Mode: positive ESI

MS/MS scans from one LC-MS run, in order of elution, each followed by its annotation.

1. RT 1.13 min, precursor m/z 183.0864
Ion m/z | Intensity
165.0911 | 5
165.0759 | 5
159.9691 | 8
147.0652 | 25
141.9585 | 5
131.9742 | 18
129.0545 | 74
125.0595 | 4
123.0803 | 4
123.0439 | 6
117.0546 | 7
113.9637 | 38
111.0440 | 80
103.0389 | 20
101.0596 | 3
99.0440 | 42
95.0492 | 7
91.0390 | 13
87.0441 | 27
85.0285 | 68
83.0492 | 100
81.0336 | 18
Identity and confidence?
The ion is C6H15O6+. Estimated probability 1.00.
Annotated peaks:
- 81.0336 = C5H5O+ loss of CH10O5
- 83.0492 = C5H7O+ loss of CH8O5
- 85.0285 = C4H5O2+ loss of C2H10O4
- 87.0441 = C4H7O2+ loss of C2H8O4
- 91.0390 = C3H7O3+ loss of C3H8O3
- 99.0440 = C5H7O2+ loss of CH8O4
- 103.0389 = C4H7O3+ loss of C2H8O3
- 111.0440 = C6H7O2+ loss of H8O4
- 117.0546 = C5H9O3+ loss of CH6O3
- 129.0545 = C6H9O3+ loss of 3 H2O
- 147.0652 = C6H11O4+ loss of 2 H2O
- 165.0759 = C6H13O5+ loss of H2O

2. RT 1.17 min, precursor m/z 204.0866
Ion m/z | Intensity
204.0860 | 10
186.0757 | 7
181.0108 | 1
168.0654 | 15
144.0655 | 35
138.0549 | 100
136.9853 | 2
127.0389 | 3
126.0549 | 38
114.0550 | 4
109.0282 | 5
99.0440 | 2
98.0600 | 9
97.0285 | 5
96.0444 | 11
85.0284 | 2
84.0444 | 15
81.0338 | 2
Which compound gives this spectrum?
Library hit: N-acetylglucosamine; C8H15NO6; [M+H-H2O]+; CC(=O)NC1C(O)OC(CO)C(O)C1O. Could also be N-Acetyl-D-Mannosamine (CC(=O)NC(C=O)C(O)C(O)C(O)CO).
Annotated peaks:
- 81.0338 = C5H5O+ loss of C3H9NO4
- 84.0444 = C4H6NO+ loss of C4H8O4
- 96.0444 = C5H6NO+ loss of C3H8O4
- 97.0285 = C5H5O2+ loss of C3H9NO3
- 98.0600 = C5H8NO+ loss of C3H6O4
- 99.0440 = C5H7O2+ loss of C3H7NO3
- 109.0282 = C6H5O2+ loss of C2H9NO3
- 126.0549 = C6H8NO2+ loss of C2H6O3
- 127.0389 = C6H7O3+ loss of C2H7NO2
- 138.0549 = C7H8NO2+ loss of CH6O3
- 144.0655 = C6H10NO3+ loss of C2H4O2
- 168.0654 = C8H10NO3+ loss of 2 H2O
- 186.0757 = C8H12NO4+ loss of H2O
- 204.0860 = precursor

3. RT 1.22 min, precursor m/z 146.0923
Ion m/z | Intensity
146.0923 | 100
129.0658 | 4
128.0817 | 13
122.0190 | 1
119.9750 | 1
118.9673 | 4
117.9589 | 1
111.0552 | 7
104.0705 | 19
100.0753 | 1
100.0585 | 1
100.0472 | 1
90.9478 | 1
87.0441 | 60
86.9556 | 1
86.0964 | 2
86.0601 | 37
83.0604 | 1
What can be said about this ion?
Level 2: 4-guanidinobutanoic acid | C5H11N3O2 | [M+H]+ | O=C(O)CCCNC(=N)N.
Annotated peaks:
- 83.0604 = C4H7N2+ loss of CH5NO2
- 86.0601 = C4H8NO+ loss of CH4N2O
- 87.0441 = C4H7O2+ loss of CH5N3
- 104.0705 = C4H10NO2+ loss of CH2N2
- 111.0552 = C5H7N2O+ loss of H2O + NH3
- 128.0817 = C5H10N3O+ loss of H2O
- 129.0658 = C5H9N2O2+ loss of NH3
- 146.0923 = precursor

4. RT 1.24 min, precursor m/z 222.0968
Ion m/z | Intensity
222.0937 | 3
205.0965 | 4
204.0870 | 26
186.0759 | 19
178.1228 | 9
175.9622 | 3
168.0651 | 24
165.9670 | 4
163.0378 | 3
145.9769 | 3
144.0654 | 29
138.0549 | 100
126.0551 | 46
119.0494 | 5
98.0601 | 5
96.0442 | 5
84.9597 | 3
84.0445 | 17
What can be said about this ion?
Putatively N-acetylglucosamine (C8H15NO6, [M+H]+): C1(CO)OC(O)C(NC(C)=O)C(O)C1O The spectrum does not separate it from N-Acetyl-D-Mannosamine (CC(=O)NC(C=O)C(O)C(O)C(O)CO).
Annotated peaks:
- 84.0445 = C4H6NO+ loss of C4H10O5
- 96.0442 = C5H6NO+ loss of C3H10O5
- 98.0601 = C5H8NO+ loss of C3H8O5
- 126.0551 = C6H8NO2+ loss of C2H8O4
- 138.0549 = C7H8NO2+ loss of CH8O4
- 144.0654 = C6H10NO3+ loss of C2H6O3
- 168.0651 = C8H10NO3+ loss of 3 H2O
- 186.0759 = C8H12NO4+ loss of 2 H2O
- 204.0870 = C8H14NO5+ loss of H2O

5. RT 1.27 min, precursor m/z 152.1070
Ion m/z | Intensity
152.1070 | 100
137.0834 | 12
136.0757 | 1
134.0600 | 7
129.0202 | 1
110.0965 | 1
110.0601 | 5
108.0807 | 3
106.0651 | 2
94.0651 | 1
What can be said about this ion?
Ion C9H14NO+, likely [M+H]+ of C9H13NO; structure open. Estimated probability 0.95.
Annotated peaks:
- 94.0651 = C6H8N+ loss of C3H6O
- 106.0651 = C7H8N+ loss of C2H6O
- 108.0807 = C7H10N+ loss of C2H4O
- 110.0601 = C6H8NO+ loss of C3H6
- 110.0965 = C7H12N+ loss of C2H2O
- 136.0757 = C8H10NO+ loss of CH4
- 137.0834 = C8H11NO+•
- 152.1070 = precursor

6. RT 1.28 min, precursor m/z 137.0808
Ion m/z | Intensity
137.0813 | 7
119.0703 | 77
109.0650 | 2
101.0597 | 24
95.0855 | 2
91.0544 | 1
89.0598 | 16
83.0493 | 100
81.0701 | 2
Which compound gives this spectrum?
The ion is C5H13O4+. Likely class: Organooxygen compounds. Estimated probability 1.00.
Annotated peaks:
- 83.0493 = C5H7O+ loss of 3 H2O
- 89.0598 = C4H9O2+ loss of CH4O2
- 101.0597 = C5H9O2+ loss of 2 H2O
- 119.0703 = C5H11O3+ loss of H2O
- 137.0813 = precursor

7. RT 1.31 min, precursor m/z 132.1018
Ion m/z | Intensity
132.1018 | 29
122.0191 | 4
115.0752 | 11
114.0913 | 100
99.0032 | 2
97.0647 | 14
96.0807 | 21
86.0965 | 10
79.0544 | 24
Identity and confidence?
Ion C6H14NO2+, likely [M+H]+ of C6H13NO2; structure open. Estimated probability 1.00.
Annotated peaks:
- 79.0544 = C6H7+ loss of 2 H2O + NH3
- 86.0965 = C5H12N+ loss of CH2O2
- 96.0807 = C6H10N+ loss of 2 H2O
- 97.0647 = C6H9O+ loss of H2O + NH3
- 114.0913 = C6H12NO+ loss of H2O
- 115.0752 = C6H11O2+ loss of NH3
- 132.1018 = precursor
Candidates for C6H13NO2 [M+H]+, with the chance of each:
- Aminocaproic acid, NCCCCCC(=O)O 0.23
- NCCCCC(O)C=O (in silico) 0.04
- something else 0.73

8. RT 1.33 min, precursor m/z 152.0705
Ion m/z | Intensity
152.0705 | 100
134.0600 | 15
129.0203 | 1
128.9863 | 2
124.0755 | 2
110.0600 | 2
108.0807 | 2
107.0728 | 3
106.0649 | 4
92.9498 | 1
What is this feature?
Ion C8H10NO2+, likely [M+H]+ of C8H9NO2; structure open. Estimated probability 0.83.
Annotated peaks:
- 106.0649 = C7H8N+ loss of CH2O2
- 107.0728 = C7H9N+•
- 108.0807 = C7H10N+ loss of CO2
- 110.0600 = C6H8NO+ loss of C2H2O
- 124.0755 = C7H10NO+ loss of CO
- 134.0600 = C8H8NO+ loss of H2O
- 152.0705 = precursor

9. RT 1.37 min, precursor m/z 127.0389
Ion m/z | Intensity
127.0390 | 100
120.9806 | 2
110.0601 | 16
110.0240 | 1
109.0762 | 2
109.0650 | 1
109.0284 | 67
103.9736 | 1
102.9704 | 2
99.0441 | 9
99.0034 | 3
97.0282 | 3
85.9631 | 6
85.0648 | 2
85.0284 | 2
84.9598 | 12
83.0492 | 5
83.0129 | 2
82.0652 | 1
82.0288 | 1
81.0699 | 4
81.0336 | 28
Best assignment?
The ion is C6H7O3+. Estimated probability 1.00.
Annotated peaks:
- 81.0336 = C5H5O+ loss of CH2O2
- 83.0492 = C5H7O+ loss of CO2
- 97.0282 = C5H5O2+ loss of CH2O
- 99.0441 = C5H7O2+ loss of CO
- 109.0284 = C6H5O2+ loss of H2O
- 127.0390 = precursor

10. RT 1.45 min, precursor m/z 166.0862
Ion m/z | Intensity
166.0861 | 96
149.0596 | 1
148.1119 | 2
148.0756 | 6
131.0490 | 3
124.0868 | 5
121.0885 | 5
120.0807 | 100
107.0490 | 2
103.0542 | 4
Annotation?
Phenylalanine, C9H11NO2, [M+H]+, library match (level 2). SMILES NC(Cc1ccccc1)C(=O)O.
Annotated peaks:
- 103.0542 = C8H7+ loss of CH5NO2
- 107.0490 = C7H7O+ loss of C2H5NO
- 120.0807 = C8H10N+ loss of CH2O2
- 131.0490 = C9H7O+ loss of H2O + NH3
- 149.0596 = C9H9O2+ loss of NH3
- 166.0861 = precursor

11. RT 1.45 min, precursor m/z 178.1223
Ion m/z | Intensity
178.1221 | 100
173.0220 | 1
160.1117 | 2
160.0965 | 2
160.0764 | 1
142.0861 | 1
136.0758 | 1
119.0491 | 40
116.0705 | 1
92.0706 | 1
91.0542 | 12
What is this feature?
The ion is C11H16NO+. Estimated probability 1.00.
Annotated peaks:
- 91.0542 = C7H7+ loss of C4H9NO
- 119.0491 = C8H7O+ loss of C3H9N
- 160.1117 = C11H14N+ loss of H2O
- 178.1221 = precursor
Candidates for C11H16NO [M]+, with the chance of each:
- (2-formylphenyl)methyl-trimethylazanium, C[N+](C)(C)Cc1ccccc1C=O 0.25
- [(E)-2-(4-hydroxyphenyl)ethenyl]-trimethylazanium, C[N+](C)(C)C=Cc1ccc(O)cc1 0.06
- trimethyl(phenacyl)azanium, C[N+](C)(C)CC(=O)c1ccccc1 0.05
- trimethyl-(4-methylbenzoyl)azanium, Cc1ccc(C(=O)[N+](C)(C)C)cc1 0.04
- something else 0.60

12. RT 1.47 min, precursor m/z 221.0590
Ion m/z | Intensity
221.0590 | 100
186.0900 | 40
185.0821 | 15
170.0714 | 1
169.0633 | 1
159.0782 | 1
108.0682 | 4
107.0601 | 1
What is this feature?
Ion C10H10ClN4+, likely [M+H]+ of C10H9ClN4; structure open. Estimated probability 0.98.
Annotated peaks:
- 185.0821 = C10H9N4+ loss of HCl
- 186.0900 = C10H10N4+•
- 221.0590 = precursor
Candidates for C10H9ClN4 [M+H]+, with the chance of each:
- 4-N-(6-chloropyridazin-3-yl)benzene-1,4-diamine, Nc1ccc(Nc2ccc(Cl)nn2)cc1 0.15
- 4-N-(5-chloropyrimidin-2-yl)benzene-1,4-diamine, Nc1ccc(Nc2ncc(Cl)cn2)cc1 0.04
- Nc1ccc(Nc2nccc(Cl)n2)cc1 (in silico) 0.03
- something else 0.78

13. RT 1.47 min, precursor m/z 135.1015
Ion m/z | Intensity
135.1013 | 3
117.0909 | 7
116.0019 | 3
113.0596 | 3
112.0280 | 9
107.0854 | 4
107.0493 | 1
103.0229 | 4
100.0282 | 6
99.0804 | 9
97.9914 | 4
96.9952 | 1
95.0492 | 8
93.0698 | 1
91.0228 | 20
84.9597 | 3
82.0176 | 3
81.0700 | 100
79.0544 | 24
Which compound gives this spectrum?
Ion C6H15O3+, likely [M+H]+ of C6H14O3; structure open. Estimated probability 0.96.
Annotated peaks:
- 81.0700 = C6H9+ loss of 3 H2O
- 99.0804 = C6H11O+ loss of 2 H2O
- 117.0909 = C6H13O2+ loss of H2O
- 135.1013 = precursor
Candidates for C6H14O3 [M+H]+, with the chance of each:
- 1,2,6-Hexanetriol, OCCCCC(O)CO 0.35
- 3-methylpentane-1,2,4-triol, CC(O)C(C)C(O)CO 0.05
- hexane-1,2,4-triol, CCC(O)CC(O)CO 0.05
- Trimethylolpropane, CCC(CO)(CO)CO 0.05
- something else 0.50

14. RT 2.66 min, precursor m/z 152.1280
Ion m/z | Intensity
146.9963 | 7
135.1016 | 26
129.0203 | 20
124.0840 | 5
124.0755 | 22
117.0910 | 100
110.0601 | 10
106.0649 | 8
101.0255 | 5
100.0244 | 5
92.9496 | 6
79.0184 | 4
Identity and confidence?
Ion C6H18NO3+, likely [M+NH4]+ of C6H14O3; structure open. Estimated probability 0.95.
Annotated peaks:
- 117.0910 = C6H13O2+ loss of H2O + NH3
- 135.1016 = C6H15O3+ loss of NH3
Candidates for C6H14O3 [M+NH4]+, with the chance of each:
- Trimethylolpropane, CCC(CO)(CO)CO 0.19
- 1,1'-oxydi-2-propanol, CC(O)COCC(C)O 0.13
- 3-(3-hydroxypropoxy)propan-1-ol, OCCCOCCCO 0.03
- something else 0.65

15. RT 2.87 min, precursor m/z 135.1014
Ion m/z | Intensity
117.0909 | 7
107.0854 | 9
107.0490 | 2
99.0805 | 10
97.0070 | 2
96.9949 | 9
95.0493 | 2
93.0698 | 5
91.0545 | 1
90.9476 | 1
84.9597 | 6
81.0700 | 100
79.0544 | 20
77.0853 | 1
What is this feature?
Ion C6H15O3+, likely [M+H]+ of C6H14O3; structure open. Estimated probability 1.00.
Annotated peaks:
- 81.0700 = C6H9+ loss of 3 H2O
- 99.0805 = C6H11O+ loss of 2 H2O
- 117.0909 = C6H13O2+ loss of H2O
Candidates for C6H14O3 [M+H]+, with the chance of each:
- 1,2,6-Hexanetriol, OCCCCC(O)CO 0.35
- 3-methylpentane-1,2,4-triol, CC(O)C(C)C(O)CO 0.05
- hexane-1,2,4-triol, CCC(O)CC(O)CO 0.05
- Trimethylolpropane, CCC(CO)(CO)CO 0.05
- something else 0.50

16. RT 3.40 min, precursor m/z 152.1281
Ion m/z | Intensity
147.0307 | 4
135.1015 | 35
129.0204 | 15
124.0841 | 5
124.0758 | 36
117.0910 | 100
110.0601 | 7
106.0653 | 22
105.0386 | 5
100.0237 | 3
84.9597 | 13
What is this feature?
Ion C6H18NO3+, likely [M+NH4]+ of C6H14O3; structure open. Estimated probability 0.95.
Annotated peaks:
- 117.0910 = C6H13O2+ loss of H2O + NH3
- 135.1015 = C6H15O3+ loss of NH3
Candidates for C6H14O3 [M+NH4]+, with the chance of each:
- Trimethylolpropane, CCC(CO)(CO)CO 0.19
- 1,1'-oxydi-2-propanol, CC(O)COCC(C)O 0.13
- 3-(3-hydroxypropoxy)propan-1-ol, OCCCOCCCO 0.03
- something else 0.65

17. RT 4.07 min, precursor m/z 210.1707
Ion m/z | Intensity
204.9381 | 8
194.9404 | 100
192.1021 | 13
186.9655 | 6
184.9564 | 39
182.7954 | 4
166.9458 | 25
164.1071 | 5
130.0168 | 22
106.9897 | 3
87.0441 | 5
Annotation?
Not annotated.

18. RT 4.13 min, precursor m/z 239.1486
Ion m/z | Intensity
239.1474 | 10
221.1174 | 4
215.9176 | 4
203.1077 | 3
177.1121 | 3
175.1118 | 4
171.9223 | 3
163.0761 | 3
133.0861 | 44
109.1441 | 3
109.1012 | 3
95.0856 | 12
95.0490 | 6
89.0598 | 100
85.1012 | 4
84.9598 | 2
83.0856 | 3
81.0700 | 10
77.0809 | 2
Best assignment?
The ion is C10H23O6+. Possibly formed in the source. Estimated probability 1.00.
Annotated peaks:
- 81.0700 = C6H9+ loss of C4H14O6
- 85.1012 = C6H13+ loss of C4H10O6
- 89.0598 = C4H9O2+ loss of C6H14O4
- 95.0490 = C6H7O+ loss of C4H16O5
- 95.0856 = C7H11+ loss of C3H12O6
- 133.0861 = C6H13O3+ loss of C4H10O3
- 239.1474 = precursor

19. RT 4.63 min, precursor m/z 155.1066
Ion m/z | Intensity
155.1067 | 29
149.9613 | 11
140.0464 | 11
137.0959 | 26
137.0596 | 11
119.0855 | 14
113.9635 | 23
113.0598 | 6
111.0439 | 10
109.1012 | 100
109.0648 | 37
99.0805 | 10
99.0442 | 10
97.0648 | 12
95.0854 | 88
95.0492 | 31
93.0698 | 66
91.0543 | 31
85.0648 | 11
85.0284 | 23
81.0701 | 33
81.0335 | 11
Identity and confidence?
Ion C9H15O2+, likely [M+H]+ of C9H14O2; structure open. Estimated probability 0.89.
Annotated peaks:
- 81.0335 = C5H5O+ loss of C4H10O
- 81.0701 = C6H9+ loss of C3H6O2
- 85.0284 = C4H5O2+ loss of C5H10
- 85.0648 = C5H9O+ loss of C4H6O
- 91.0543 = C7H7+ loss of C2H8O2
- 93.0698 = C7H9+ loss of C2H6O2
- 95.0492 = C6H7O+ loss of C3H8O
- 95.0854 = C7H11+ loss of C2H4O2
- 97.0648 = C6H9O+ loss of C3H6O
- 99.0442 = C5H7O2+ loss of C4H8
- 99.0805 = C6H11O+ loss of C3H4O
- 109.0648 = C7H9O+ loss of C2H6O
- 109.1012 = C8H13+ loss of CH2O2
- 111.0439 = C6H7O2+ loss of C3H8
- 113.0598 = C6H9O2+ loss of C3H6
- 119.0855 = C9H11+ loss of 2 H2O
- 137.0959 = C9H13O+ loss of H2O
- 155.1067 = precursor
Candidates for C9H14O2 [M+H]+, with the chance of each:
- 5-pent-1-enyloxolan-2-one, CCCC=CC1CCC(=O)O1 0.07
- 5-(3-methylbut-1-enyl)oxolan-2-one, CC(C)C=CC1CCC(=O)O1 0.04
- something else 0.89

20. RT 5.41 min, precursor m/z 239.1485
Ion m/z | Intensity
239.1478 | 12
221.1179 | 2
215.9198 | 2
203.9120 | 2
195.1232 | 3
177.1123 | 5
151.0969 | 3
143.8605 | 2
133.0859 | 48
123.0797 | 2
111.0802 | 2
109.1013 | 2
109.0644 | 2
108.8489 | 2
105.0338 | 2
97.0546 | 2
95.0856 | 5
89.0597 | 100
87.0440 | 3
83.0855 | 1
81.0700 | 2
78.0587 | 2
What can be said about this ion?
The ion is C10H23O6+. Possibly formed in the source. Estimated probability 1.00.
Annotated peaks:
- 89.0597 = C4H9O2+ loss of C6H14O4
- 95.0856 = C7H11+ loss of C3H12O6
- 133.0859 = C6H13O3+ loss of C4H10O3
- 177.1123 = C8H17O4+ loss of C2H6O2
- 239.1478 = precursor

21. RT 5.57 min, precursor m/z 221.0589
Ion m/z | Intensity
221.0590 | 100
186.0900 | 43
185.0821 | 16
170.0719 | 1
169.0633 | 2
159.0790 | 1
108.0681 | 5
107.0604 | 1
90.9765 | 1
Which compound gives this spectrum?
Ion C10H10ClN4+, likely [M+H]+ of C10H9ClN4; structure open. Estimated probability 0.98.
Annotated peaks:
- 108.0681 = C6H8N2+•
- 185.0821 = C10H9N4+ loss of HCl
- 186.0900 = C10H10N4+•
- 221.0590 = precursor
Candidates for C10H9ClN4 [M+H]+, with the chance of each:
- 4-N-(6-chloropyridazin-3-yl)benzene-1,4-diamine, Nc1ccc(Nc2ccc(Cl)nn2)cc1 0.15
- 4-N-(5-chloropyrimidin-2-yl)benzene-1,4-diamine, Nc1ccc(Nc2ncc(Cl)cn2)cc1 0.04
- Nc1ccc(Nc2nccc(Cl)n2)cc1 (in silico) 0.03
- something else 0.78

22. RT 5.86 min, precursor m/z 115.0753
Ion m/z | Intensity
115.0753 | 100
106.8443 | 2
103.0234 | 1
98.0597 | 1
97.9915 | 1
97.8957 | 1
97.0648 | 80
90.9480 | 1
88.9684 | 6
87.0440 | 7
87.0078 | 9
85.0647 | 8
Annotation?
Ion C6H11O2+, likely [M+H]+ of C6H10O2; structure open. Estimated probability 0.94.
Annotated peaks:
- 85.0647 = C5H9O+ loss of CH2O
- 87.0440 = C4H7O2+ loss of C2H4
- 97.0648 = C6H9O+ loss of H2O
- 115.0753 = precursor
Candidates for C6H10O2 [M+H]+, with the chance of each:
- 3-hexenoic acid, CCC=CCC(=O)O 0.07
- Adipaldehyde, O=CCCCCC=O 0.06
- 4-methyl-2-oxopentanal, CC(C)CC(=O)C=O 0.05
- 2,3-hexanedione, CCCC(=O)C(C)=O 0.05
- Hexane-2,5-dione, CC(=O)CCC(C)=O 0.04
- something else 0.73

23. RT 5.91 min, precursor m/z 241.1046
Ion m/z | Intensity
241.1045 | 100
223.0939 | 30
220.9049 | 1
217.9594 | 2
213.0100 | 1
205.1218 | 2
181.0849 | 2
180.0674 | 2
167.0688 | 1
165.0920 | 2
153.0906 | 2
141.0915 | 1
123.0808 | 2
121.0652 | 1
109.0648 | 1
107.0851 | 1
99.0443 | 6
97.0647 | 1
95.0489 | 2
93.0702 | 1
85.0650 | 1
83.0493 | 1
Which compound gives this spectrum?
Ion C10H18NaO5+, likely [M+Na]+ of C10H18O5; structure open. Estimated probability 0.90.
Annotated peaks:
- 83.0493 = C5H7O+ loss of C5H11NaO4
- 85.0650 = C5H9O+ loss of C5H9NaO4
- 93.0702 = C7H9+ loss of C3H9NaO5
- 95.0489 = C6H7O+ loss of C4H11NaO4
- 97.0647 = C6H9O+ loss of C4H9NaO4
- 99.0443 = C5H7O2+ loss of C5H11NaO3
- 107.0851 = C8H11+ loss of C2H7NaO5
- 109.0648 = C7H9O+ loss of C3H9NaO4
- 121.0652 = C8H9O+ loss of C2H9NaO4
- 123.0808 = C8H11O+ loss of C2H7NaO4
- 153.0906 = C9H13O2+ loss of CH5NaO3
- 165.0920 = C10H13O2+ loss of H5NaO3
- 167.0688 = C7H12NaO3+ loss of C3H6O2
- 181.0849 = C10H13O3+ loss of H5NaO2
- 223.0939 = C10H16NaO4+ loss of H2O
- 241.1045 = precursor

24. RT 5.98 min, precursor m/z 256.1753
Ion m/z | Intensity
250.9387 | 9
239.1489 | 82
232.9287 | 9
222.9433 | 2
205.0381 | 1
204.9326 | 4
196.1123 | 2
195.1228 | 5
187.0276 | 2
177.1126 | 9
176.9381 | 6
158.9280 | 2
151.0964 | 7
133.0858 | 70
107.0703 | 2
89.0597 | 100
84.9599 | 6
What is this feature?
[M+NH4]+ of C10H22O6: pentaethylene glycol, OCCOCCOCCOCCOCCO. Likely class: Organooxygen compounds. Estimated probability 0.90.
Annotated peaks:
- 89.0597 = C4H9O2+ loss of C6H17NO4
- 133.0858 = C6H13O3+ loss of C4H13NO3
- 151.0964 = C6H15O4+ loss of C4H11NO2
- 177.1126 = C8H17O4+ loss of C2H9NO2
- 195.1228 = C8H19O5+ loss of C2H7NO
- 239.1489 = C10H23O6+ loss of NH3
Candidates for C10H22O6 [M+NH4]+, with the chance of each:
- pentaethylene glycol, OCCOCCOCCOCCOCCO 0.90
- something else 0.10

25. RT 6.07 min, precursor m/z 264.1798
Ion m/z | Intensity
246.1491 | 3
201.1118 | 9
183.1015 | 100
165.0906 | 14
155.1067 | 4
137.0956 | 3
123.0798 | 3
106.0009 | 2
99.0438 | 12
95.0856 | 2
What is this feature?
Best ion formula, uncertain: C12H26NO5+. Estimated probability 0.62.
Annotated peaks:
- 99.0438 = C5H7O2+ loss of C7H19NO3
- 165.0906 = C10H13O2+ loss of C2H13NO3
- 183.1015 = C10H15O3+ loss of C2H11NO2
- 201.1118 = C10H17O4+ loss of C2H9NO
